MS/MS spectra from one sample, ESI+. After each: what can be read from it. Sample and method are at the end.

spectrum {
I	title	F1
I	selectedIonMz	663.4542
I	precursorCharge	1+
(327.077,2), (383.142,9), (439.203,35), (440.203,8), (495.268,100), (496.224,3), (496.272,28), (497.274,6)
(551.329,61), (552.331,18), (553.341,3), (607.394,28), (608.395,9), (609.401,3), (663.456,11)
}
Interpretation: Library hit: Tris(2,4-di-tert-butylphenyl)phosphate; C42H63O4P; [M+H]+; CC(C)(C)c1ccc(OP(=O)(Oc2ccc(C(C)(C)C)cc2C(C)(C)C)Oc2ccc(C(C)(C)C)cc2C(C)(C)C)c(C(C)(C)C)c1. (Organic acids and derivatives > Organic phosphoric acids and derivatives). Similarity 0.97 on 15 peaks. RT = 10.3 min.
Annotated peaks: m/z 663.456 C42H64O4P+ precursor; m/z 609.401 C38H58O4P+ (loss of C4H6); m/z 607.394 C38H56O4P+ (loss of C4H8); m/z 551.329 C34H48O4P+; m/z 495.268 C30H40O4P+; m/z 439.203 C26H32O4P+; m/z 383.142 C22H24O4P+; m/z 327.077 C18H16O4P+

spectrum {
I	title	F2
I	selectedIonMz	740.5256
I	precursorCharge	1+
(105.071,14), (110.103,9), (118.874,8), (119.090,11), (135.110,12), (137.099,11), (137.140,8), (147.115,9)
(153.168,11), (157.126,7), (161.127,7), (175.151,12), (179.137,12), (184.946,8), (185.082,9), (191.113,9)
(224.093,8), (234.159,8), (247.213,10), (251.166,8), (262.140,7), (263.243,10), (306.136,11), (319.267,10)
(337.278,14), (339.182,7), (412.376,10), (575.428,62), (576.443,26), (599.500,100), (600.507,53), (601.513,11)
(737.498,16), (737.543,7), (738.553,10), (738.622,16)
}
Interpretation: [M+H]+ of PE 36:4, C41H74NO8P (rule-based lipid annotation). RT = 9.6 min.
Annotated peaks: m/z 600.507 C35H71NO4P+; m/z 599.500 C39H67O4+; m/z 412.376 C25H50NO3+; m/z 184.946 C2H2O8P+; m/z 147.115 C11H15+; m/z 105.071 C8H9+

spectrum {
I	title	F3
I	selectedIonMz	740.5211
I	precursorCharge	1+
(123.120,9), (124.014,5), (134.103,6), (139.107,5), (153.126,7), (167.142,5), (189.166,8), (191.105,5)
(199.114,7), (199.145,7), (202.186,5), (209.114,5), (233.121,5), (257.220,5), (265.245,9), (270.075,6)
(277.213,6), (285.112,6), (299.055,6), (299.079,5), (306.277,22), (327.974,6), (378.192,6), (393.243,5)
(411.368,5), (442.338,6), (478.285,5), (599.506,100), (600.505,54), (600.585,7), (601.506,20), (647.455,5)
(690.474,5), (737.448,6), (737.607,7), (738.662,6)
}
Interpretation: phosphatidylethanolamine; PE 36:4; C41H74NO8P; [M+H]+. RT = 9.8 min.
Annotated peaks: m/z 600.505 C35H71NO4P+; m/z 599.506 C39H67O4+; m/z 393.243 C26H33O3+; m/z 306.277 C20H36NO+; m/z 285.112 C17H17O4+; m/z 277.213 C18H29O2+; m/z 191.105 C12H15O2+; m/z 167.142 C11H19O+; m/z 153.126 C10H17O+

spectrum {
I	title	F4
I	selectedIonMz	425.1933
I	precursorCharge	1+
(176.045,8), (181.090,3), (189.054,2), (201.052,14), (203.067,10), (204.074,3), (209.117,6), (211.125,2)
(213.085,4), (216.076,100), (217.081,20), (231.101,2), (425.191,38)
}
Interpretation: Likely formula C23H30O6 ([M+Na]+, ion C23H30NaO6+). Likely class: Benzene and substituted derivatives. (p = 0.97). RT = 6.2 min.
Annotated peaks: m/z 425.191 C23H30NaO6+ precursor; m/z 209.117 C12H17O3+; m/z 203.067 C10H12NaO3+; m/z 201.052 C10H10NaO3+
Candidates for C23H30O6 [M+Na]+, with the chance of each: C=CCc1cc(OC)c(OC(C)Cc2cc(OC)c(OC)c(OC)c2)c(OC)c1, p=48%; C=CCc1cc(OC)c(OC(C)C(OCC)c2ccc(O)c(OC)c2)c(OC)c1, p=9%; not listed, p=43%

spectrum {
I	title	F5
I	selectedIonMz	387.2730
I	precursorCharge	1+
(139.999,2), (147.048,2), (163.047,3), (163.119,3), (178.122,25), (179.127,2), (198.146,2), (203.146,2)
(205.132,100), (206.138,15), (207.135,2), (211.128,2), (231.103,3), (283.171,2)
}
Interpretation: The ion is C20H36N4NaO2+. (p = 0.98). RT = 3.5 min.
Annotated peaks: m/z 178.122 C11H16NO+

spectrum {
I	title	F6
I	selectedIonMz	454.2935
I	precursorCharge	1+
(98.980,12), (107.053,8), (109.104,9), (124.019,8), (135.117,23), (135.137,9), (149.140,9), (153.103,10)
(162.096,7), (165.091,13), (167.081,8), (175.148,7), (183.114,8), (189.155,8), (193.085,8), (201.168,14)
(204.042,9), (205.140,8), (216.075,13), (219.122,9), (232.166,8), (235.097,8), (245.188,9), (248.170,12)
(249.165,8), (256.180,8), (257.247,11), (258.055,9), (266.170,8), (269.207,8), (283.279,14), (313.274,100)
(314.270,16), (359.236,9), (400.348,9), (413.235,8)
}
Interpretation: [M+H]+ of LPE 16:0, C21H44NO7P (rule-based lipid annotation). RT = 6.0 min.
Annotated peaks: m/z 359.236 C19H36O4P+ (loss of C2H9NO3); m/z 314.270 C18H36NO3+; m/z 313.274 C19H37O3+; m/z 257.247 C16H33O2+; m/z 249.165 C19H21+; m/z 245.188 C17H25O+; m/z 235.097 C13H15O4+; m/z 193.085 C11H13O3+; m/z 183.114 C7H20O3P+; m/z 175.148 C13H19+; m/z 167.081 C6H16O3P+; m/z 165.091 C10H13O2+; m/z 135.117 C10H15+

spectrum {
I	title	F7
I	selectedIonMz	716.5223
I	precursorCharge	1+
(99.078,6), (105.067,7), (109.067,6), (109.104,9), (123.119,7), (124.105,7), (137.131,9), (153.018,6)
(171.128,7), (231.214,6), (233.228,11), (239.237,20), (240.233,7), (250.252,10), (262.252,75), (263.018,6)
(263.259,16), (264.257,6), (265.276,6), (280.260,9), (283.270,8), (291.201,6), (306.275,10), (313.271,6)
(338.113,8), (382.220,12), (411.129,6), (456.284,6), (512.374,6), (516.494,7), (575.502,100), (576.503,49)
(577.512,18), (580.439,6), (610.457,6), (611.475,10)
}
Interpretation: Lipid: PE 34:2 (C39H74NO8P, [M+H]+). RT = 8.7 min.
Annotated peaks: m/z 611.475 C36H68O5P+; m/z 610.457 C35H65NO5P+; m/z 575.502 C37H67O4+; m/z 516.494 C31H66NO4+; m/z 512.374 C25H55NO7P+; m/z 338.113 C16H21NO5P+; m/z 313.271 C19H37O3+; m/z 262.252 C18H32N+; m/z 250.252 C17H32N+; m/z 240.233 C15H30NO+; m/z 239.237 C16H31O+; m/z 153.018 C7H5O4+; m/z 137.131 C10H17+

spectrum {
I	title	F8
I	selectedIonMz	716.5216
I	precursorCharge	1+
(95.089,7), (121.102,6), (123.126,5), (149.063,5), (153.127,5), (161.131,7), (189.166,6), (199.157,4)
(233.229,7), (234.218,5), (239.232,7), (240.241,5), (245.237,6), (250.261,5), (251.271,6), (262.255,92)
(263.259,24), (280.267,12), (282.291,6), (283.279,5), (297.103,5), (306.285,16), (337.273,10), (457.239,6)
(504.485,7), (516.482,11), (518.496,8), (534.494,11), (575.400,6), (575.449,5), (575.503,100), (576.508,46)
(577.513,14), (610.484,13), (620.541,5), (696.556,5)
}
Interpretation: PE 34:2, C39H74NO8P, [M+H]+; phosphatidylethanolamine by its class-specific fragments. RT = 8.7 min.
Annotated peaks: m/z 575.503 C37H67O4+; m/z 337.273 C21H37O3+; m/z 251.271 C18H35+; m/z 161.131 C12H17+; m/z 153.127 C10H17O+; m/z 121.102 C9H13+

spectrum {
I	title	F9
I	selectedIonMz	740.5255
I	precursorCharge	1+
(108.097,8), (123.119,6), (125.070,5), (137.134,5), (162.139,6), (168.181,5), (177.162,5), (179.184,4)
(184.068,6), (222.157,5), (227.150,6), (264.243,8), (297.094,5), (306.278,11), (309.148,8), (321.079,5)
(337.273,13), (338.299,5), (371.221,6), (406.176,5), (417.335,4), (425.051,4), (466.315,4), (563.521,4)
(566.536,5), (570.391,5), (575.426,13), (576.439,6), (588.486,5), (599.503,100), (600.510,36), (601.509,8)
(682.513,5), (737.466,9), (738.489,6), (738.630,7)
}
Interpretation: The ion is C41H75NO8P+. (p = 0.91). RT = 9.6 min.
Annotated peaks: m/z 682.513 C39H73NO6P+ (loss of C2H2O2); m/z 600.510 C35H71NO4P+; m/z 599.503 C39H67O4+; m/z 570.391 C31H57NO6P+; m/z 563.521 C40H67O+; m/z 417.335 C27H45O3+; m/z 337.273 C21H37O3+; m/z 309.148 C20H21O3+; m/z 306.278 C20H36NO+; m/z 177.162 C13H21+

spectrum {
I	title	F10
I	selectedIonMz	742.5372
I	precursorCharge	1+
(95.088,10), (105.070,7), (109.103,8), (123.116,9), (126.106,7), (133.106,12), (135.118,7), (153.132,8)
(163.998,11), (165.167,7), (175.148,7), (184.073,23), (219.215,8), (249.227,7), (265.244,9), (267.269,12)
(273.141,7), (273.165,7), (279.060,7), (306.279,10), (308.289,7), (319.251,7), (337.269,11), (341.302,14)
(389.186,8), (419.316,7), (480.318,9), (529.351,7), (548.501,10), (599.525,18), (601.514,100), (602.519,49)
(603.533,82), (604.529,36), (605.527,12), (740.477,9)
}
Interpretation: The ion is C41H77NO8P+. Likely class: Glycerophospholipids. (p = 0.98). RT = 8.1 min.
Annotated peaks: m/z 605.527 C35H74O5P+; m/z 604.529 C38H70NO4+; m/z 603.533 C39H71O4+; m/z 601.514 C39H69O4+; m/z 548.501 C35H66NO3+; m/z 419.316 C26H43O4+; m/z 389.186 C22H30O4P+; m/z 341.302 C21H41O3+; m/z 306.279 C20H36NO+; m/z 279.060 C10H16O7P+; m/z 273.165 C21H21+; m/z 267.269 C18H35O+; m/z 184.073 C5H15NO4P+; m/z 175.148 C13H19+; m/z 135.118 C10H15+; m/z 123.116 C9H15+; m/z 105.070 C8H9+

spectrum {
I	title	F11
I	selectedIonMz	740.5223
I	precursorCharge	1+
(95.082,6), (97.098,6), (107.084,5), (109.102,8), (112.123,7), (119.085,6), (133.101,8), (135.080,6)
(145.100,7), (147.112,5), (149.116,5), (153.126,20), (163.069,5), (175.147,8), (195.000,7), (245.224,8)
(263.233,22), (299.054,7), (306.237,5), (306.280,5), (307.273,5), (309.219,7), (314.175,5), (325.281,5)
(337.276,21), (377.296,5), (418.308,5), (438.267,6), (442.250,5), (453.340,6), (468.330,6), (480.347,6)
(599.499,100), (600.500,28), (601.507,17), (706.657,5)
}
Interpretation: Fragments are those of a phosphatidylethanolamine. Mass fits PE 36:4, C41H74NO8P, as [M+H]+. RT = 9.8 min.
Annotated peaks: m/z 599.499 C39H67O4+; m/z 480.347 C24H51NO6P+; m/z 418.308 C22H45NO4P+; m/z 306.280 C20H36NO+; m/z 175.147 C13H19+; m/z 153.126 C10H17O+; m/z 149.116 C7H17O3+; m/z 145.100 C11H13+; m/z 135.080 C9H11O+; m/z 133.101 C10H13+; m/z 119.085 C9H11+; m/z 109.102 C8H13+; m/z 107.084 C8H11+

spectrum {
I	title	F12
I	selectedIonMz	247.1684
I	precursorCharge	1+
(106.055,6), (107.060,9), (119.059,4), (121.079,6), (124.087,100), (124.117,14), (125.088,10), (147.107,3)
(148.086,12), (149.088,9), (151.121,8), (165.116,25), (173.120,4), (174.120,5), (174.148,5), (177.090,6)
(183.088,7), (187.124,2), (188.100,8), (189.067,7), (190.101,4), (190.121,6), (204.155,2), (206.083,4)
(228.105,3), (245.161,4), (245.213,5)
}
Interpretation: The ion is C16H23O2+. (p = 0.91). RT = 12.3 min.
Annotated peaks: m/z 177.090 C11H13O2+ (loss of C5H10)

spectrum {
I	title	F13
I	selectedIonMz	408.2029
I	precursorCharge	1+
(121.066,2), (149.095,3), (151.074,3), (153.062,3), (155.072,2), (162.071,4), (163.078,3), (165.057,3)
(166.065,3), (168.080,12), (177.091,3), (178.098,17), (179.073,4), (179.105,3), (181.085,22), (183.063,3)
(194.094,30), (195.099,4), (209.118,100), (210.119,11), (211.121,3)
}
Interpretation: Best ion formula, uncertain: C21H30NO7+. Likely class: Benzene and substituted derivatives. (p = 0.88). RT = 5.3 min.
Annotated peaks: m/z 209.118 C12H17O3+; m/z 194.094 C14H12N+; m/z 181.085 C10H13O3+; m/z 168.080 C12H10N+

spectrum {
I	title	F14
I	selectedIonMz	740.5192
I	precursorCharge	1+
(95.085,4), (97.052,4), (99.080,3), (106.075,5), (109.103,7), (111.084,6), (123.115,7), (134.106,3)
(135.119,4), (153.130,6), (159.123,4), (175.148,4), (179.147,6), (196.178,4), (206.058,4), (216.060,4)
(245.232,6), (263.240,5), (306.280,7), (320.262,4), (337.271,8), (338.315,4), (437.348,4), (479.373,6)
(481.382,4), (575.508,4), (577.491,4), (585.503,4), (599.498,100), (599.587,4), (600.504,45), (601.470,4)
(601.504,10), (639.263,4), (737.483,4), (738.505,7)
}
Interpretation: Fragments are those of a phosphatidylethanolamine. Mass fits PE 36:4, C41H74NO8P, as [M+H]+. RT = 12.2 min.
Annotated peaks: m/z 599.498 C39H67O4+; m/z 481.382 C29H54O3P+; m/z 479.373 C29H51O5+; m/z 337.271 C21H37O3+; m/z 306.280 C20H36NO+

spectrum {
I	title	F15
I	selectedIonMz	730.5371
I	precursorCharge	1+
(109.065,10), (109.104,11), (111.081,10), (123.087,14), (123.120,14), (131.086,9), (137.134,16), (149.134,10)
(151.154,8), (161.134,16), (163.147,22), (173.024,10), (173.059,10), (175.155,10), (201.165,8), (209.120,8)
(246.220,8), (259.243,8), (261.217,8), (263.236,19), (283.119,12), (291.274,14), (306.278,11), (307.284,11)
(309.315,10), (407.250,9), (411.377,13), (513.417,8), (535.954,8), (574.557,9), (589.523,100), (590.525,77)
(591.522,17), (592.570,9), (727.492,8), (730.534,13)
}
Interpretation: phosphatidylethanolamine; PE 35:2; C40H76NO8P; [M+H]+. RT = 9.0 min.
Annotated peaks: m/z 730.534 C40H77NO8P+ precursor; m/z 590.525 C34H73NO4P+; m/z 589.523 C38H69O4+; m/z 574.557 C38H72NO2+; m/z 309.315 C21H41O+; m/z 306.278 C20H36NO+; m/z 263.236 C18H31O+; m/z 259.243 C19H31+; m/z 246.220 C17H28N+; m/z 201.165 C15H21+; m/z 173.059 C11H9O2+; m/z 163.147 C12H19+; m/z 131.086 C10H11+; m/z 111.081 C7H11O+; m/z 109.065 C7H9O+

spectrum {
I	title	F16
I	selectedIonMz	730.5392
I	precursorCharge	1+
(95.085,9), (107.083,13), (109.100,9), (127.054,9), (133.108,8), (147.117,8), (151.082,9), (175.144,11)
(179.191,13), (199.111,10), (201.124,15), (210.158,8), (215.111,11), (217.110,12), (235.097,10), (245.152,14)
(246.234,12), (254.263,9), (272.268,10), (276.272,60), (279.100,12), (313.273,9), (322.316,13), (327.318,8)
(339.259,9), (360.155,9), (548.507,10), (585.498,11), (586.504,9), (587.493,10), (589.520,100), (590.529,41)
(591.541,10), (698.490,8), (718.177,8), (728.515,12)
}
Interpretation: Lipid: PE 35:2 (C40H76NO8P, [M+H]+). Only the total of carbons and double bonds is known. RT = 8.9 min.
Annotated peaks: m/z 589.520 C38H69O4+; m/z 585.498 C35H70O4P+; m/z 360.155 C16H27NO6P+; m/z 313.273 C19H37O3+; m/z 245.152 C16H21O2+; m/z 235.097 C13H15O4+; m/z 199.111 C14H15O+; m/z 147.117 C11H15+; m/z 127.054 C10H7+; m/z 109.100 C8H13+; m/z 95.085 C7H11+

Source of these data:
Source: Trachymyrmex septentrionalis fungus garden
Instrument: maXis
Study design: Fungus gardens of the ant Trachymyrmex septentrionalis were extracted and profiled by LC-MS/MS for metabolomics. Samples are numbered fungus garden extracts with no explicit treatment groups, alongside methanol blanks and standard mixes.
Preparation in this study: Fungus garden extracted with DCM:MeOH 2:1; UPLC on Kinetex 1.7 um C18 column (50x2.1 mm) with maXis Q-TOF (Bruker) ESI MS/MS.
Material: fungus garden
Extract: DCM:MeOH 2:1
Method: C18 UHPLC, maXis Q-TOF ESI
Project: 20180213 NSF FGA metadata MassIVE
Tags: Fungus-growing Ants, Trachymyrmex septentrionalis
MassIVE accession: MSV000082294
